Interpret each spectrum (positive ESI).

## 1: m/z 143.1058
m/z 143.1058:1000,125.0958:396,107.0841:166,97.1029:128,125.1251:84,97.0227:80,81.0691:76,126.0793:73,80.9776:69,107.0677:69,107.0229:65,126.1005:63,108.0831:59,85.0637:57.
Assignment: The ion is C8H15O2+. Estimated probability 0.95. Elutes at 1.3 min.
Ranked candidates for C8H14O2 [M+H]+: CCCC1CCCC(=O)O1 (0.28); 4,6-dimethyloxepan-2-one, CC1COC(=O)CC(C)C1 (0.12); 5,7-dimethyloxepan-2-one, CC1CCC(=O)OC(C)C1 (0.06); none of these (0.54)
Peak formulas, by exact mass: 81.0691 C6H9+; 85.0637 C5H9O+; 97.1029 C7H13+; 107.0841 C8H11+; 125.0958 C8H13O+; 143.1058 C8H15O2+ precursor

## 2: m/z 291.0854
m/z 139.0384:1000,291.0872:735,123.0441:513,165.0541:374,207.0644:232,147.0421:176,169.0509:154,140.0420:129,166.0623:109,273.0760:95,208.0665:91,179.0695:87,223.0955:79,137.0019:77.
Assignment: Formula C15H14O6, ion [M+H]+. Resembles epicatechin (Oc1cc(O)c2c(c1)OC(c1ccc(O)c(O)c1)C(O)C2) but not peak for peak; possibly an isomer. Alternative with the same formula: 3`,4,4`,5,7-Pentahydroxyflavan (Oc1cc(O)c2c(c1)OC(c1ccc(O)c(O)c1)CC2O). Elutes at 2.0 min.
Peak formulas, by exact mass: 123.0441 C7H7O2+; 139.0384 C7H7O3+; 165.0541 C9H9O3+; 169.0509 C8H9O4+; 179.0695 C10H11O3+; 207.0644 C11H11O4+; 291.0872 C15H15O6+ precursor

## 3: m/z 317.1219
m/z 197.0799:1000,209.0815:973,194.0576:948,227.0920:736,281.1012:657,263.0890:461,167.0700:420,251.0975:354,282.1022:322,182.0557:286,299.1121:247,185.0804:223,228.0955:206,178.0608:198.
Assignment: The ion is C14H21O8+. May be an in-source fragment. Estimated probability 1.00. Elutes at 2.3 min.
Peak formulas, by exact mass: 167.0700 C9H11O3+; 185.0804 C9H13O4+; 197.0799 C10H13O4+; 209.0815 C11H13O4+; 227.0920 C11H15O5+; 263.0890 C14H15O5+; 281.1012 C14H17O6+; 299.1121 C14H19O7+

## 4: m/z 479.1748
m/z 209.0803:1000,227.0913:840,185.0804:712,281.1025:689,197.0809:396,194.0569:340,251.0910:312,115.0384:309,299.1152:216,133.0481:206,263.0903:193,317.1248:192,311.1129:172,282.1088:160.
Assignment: C20H30O13, [M+H]+: Kelampayoside A or an isomer (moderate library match). COc1cc(OC2OC(COC3OCC(O)(CO)C3O)C(O)C(O)C2O)cc(OC)c1OC Could also be 2-[(3,4,5-trihydroxyoxan-2-yl)oxymethyl]-6-(3,4,5-trimethoxyphenoxy)oxane-3,4,5-triol (COc1cc(OC2OC(COC3OCC(O)C(O)C3O)C(O)C(O)C2O)cc(OC)c1OC). Elutes at 2.3 min.
Peak formulas, by exact mass: 115.0384 C5H7O3+; 133.0481 C5H9O4+; 185.0804 C9H13O4+; 197.0809 C10H13O4+; 209.0803 C11H13O4+; 227.0913 C11H15O5+; 251.0910 C13H15O5+; 263.0903 C14H15O5+; 281.1025 C14H17O6+; 299.1152 C14H19O7+; 311.1129 C15H19O7+

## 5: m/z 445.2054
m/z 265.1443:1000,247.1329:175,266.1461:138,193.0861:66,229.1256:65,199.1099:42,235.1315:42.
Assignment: [M+H]+ of C21H32O10; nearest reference CC(C=CC1(O)C2(C)COC1(C)CC(OC1OC(CO)C(O)C(O)C1O)C2)=CC(=O)O, or a close isomer. Elutes at 2.5 min.
Peak formulas, by exact mass: 193.0861 C11H13O3+; 199.1099 C14H15O+; 235.1315 C14H19O3+; 247.1329 C15H19O3+; 265.1443 C15H21O4+

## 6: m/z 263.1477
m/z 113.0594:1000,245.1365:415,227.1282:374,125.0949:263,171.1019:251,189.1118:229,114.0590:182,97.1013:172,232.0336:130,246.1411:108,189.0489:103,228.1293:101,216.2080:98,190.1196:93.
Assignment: Ion C12H23O6+, likely [M+H]+ of C12H22O6; structure open. Estimated probability 0.94. Elutes at 3.0 min.
Peak formulas, by exact mass: 97.1013 C7H13+; 113.0594 C6H9O2+; 125.0949 C8H13O+; 171.1019 C9H15O3+; 189.1118 C9H17O4+; 227.1282 C12H19O4+; 245.1365 C12H21O5+

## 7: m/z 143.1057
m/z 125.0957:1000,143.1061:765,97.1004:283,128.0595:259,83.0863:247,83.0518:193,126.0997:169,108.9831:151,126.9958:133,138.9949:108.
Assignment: Ion C8H15O2+, likely [M+H]+ of C8H14O2; structure open. Estimated probability 0.93. Elutes at 3.4 min.
Ranked candidates for C8H14O2 [M+H]+: gamma-Octanolactone, CCCCC1CCC(=O)O1 (0.09); CCCC1CCCC(=O)O1 (0.04); none of these (0.87)
Peak formulas, by exact mass: 83.0863 C6H11+; 97.1004 C7H13+; 125.0957 C8H13O+; 143.1061 C8H15O2+ precursor

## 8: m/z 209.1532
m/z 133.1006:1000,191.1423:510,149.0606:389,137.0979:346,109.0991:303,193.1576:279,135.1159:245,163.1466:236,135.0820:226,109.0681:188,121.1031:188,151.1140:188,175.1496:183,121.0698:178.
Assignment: The ion is C13H21O2+. Estimated probability 1.00. Elutes at 3.6 min.
Peak formulas, by exact mass: 121.1031 C9H13+; 133.1006 C10H13+; 135.0820 C9H11O+; 135.1159 C10H15+; 137.0979 C9H13O+; 163.1466 C12H19+; 191.1423 C13H19O+

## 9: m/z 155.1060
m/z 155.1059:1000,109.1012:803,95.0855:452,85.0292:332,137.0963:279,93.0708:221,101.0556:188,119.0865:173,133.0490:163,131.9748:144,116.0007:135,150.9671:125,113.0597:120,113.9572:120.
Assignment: Ion C9H15O2+, likely [M+H]+ of C9H14O2; structure open. Estimated probability 0.94. Elutes at 3.7 min.
Ranked candidates for C9H14O2 [M+H]+: Octahydrocoumarin, trans-(-)-, O=C1CCC2CCCCC2O1 (0.33); 5-pent-1-enyloxolan-2-one, CCCC=CC1CCC(=O)O1 (0.18); 5-(3-methylbut-1-enyl)oxolan-2-one, CC(C)C=CC1CCC(=O)O1 (0.05); 5-(2,2-dimethylcyclopropyl)oxolan-2-one, CC1(C)CC1C1CCC(=O)O1 (0.03); none of these (0.41)
Peak formulas, by exact mass: 85.0292 C4H5O2+; 93.0708 C7H9+; 95.0855 C7H11+; 109.1012 C8H13+; 113.0597 C6H9O2+; 119.0865 C9H11+; 137.0963 C9H13O+; 155.1059 C9H15O2+ precursor

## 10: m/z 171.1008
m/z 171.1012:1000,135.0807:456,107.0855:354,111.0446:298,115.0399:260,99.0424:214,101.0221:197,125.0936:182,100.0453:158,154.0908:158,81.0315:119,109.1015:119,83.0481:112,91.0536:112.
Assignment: The ion is C9H15O3+. Estimated probability 0.93. Elutes at 4.0 min.
Ranked candidates for C9H14O3 [M+H]+: 5-[(1R)-1-hydroxybutyl]-3-methylideneoxolan-2-one, C=C1CC(C(O)CCC)OC1=O (0.04); 5-pentanoyloxolan-2-one, CCCCC(=O)C1CCC(=O)O1 (0.04); 2-(2-hydroxypropyl)cyclohexane-1,4-dione, CC(O)CC1CC(=O)CCC1=O (0.04); none of these (0.88)
Peak formulas, by exact mass: 83.0481 C5H7O+; 91.0536 C7H7+; 99.0424 C5H7O2+; 101.0221 C4H5O3+; 107.0855 C8H11+; 109.1015 C8H13+; 111.0446 C6H7O2+; 115.0399 C5H7O3+; 135.0807 C9H11O+; 171.1012 C9H15O3+ precursor

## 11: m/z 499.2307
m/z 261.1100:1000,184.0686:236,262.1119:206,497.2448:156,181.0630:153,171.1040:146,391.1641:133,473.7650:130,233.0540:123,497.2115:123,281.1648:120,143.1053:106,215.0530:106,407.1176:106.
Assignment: Ion C26H36NaO8+, likely [2M+Na]+ of C13H18O4; structure open. Another ion of the same compound would help confirm this. Estimated probability 0.93. Elutes at 4.1 min.
Peak formulas, by exact mass: 143.1053 C8H15O2+

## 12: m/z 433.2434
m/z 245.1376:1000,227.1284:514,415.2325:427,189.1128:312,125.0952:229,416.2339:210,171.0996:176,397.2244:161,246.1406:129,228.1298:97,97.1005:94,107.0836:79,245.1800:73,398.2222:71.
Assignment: Best ion formula, uncertain: C21H37O9+. Elutes at 4.3 min.
Peak formulas, by exact mass: 97.1005 C7H13+; 125.0952 C8H13O+; 189.1128 C9H17O4+; 227.1284 C12H19O4+; 245.1376 C12H21O5+; 397.2244 C21H33O7+; 415.2325 C21H35O8+

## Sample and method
Mass spectrometer: maXis
Method: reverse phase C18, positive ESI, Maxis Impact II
Run type: blank
Title: Lululemon clothes study
Accession: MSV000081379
